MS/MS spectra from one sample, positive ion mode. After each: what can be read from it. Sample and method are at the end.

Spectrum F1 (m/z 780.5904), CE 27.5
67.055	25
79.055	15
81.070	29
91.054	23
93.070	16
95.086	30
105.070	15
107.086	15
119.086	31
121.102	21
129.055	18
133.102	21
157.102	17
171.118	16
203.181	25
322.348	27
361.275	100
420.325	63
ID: Composition C45H83NO7P+; not identified further. Likely class: Glycerophospholipids. Retention 14.7 min.
Peaks:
67.055: C5H7+
79.055: C6H7+
81.070: C6H9+
91.054: C7H7+
93.070: C7H9+
95.086: C7H11+
105.070: C8H9+
107.086: C8H11+
119.086: C9H11+
121.102: C9H13+
129.055: C6H9O3+
133.102: C10H13+
157.102: C12H13+
171.118: C13H15+
203.181: C15H23+
322.348: C22H44N+
361.275: C23H37O3+

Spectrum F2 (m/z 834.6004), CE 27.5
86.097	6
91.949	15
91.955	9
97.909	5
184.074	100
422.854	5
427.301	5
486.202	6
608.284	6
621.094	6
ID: Lipid: PC 40:6 (C48H84NO8P, [M+H]+). Retention 14.6 min.
Peaks:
86.097: C5H12N+
184.074: C5H15NO4P+

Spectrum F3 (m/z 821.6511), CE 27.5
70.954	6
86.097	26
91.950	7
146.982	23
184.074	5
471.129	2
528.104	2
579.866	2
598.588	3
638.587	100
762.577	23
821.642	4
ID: [M+Na]+ of SM 41:2;O2, C46H91N2O6P. Retention 14.7 min.
Peaks:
86.097: C5H12N+
146.982: C2H5NaO4P+
762.577: C43H82NNaO6P+

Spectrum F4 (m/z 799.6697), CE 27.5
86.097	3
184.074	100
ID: [M+H]+ of SM 41:2;O2, C46H91N2O6P. Retention 14.6 min.
Peaks:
184.074: C5H15NO4P+

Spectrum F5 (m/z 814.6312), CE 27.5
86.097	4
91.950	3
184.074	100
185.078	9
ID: Ion C46H89NO8P+, likely [M+H]+ of C46H88NO8P; structure open. Likely class: Glycerophospholipids. Retention 14.6 min.
Peaks:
184.074: C5H15NO4P+

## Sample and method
Organism: Mus musculus
Acquired on: Thermo Q Exactive Orbitrap
Medium: control diet
Treatment: dimethyl fumarate
Material: blood plasma
Sample: diet: ctrl; chromatography: Reversed phase; Thermo Acclaim C30 (150 x 2.1mm,3um); sample source: Plasma
Study: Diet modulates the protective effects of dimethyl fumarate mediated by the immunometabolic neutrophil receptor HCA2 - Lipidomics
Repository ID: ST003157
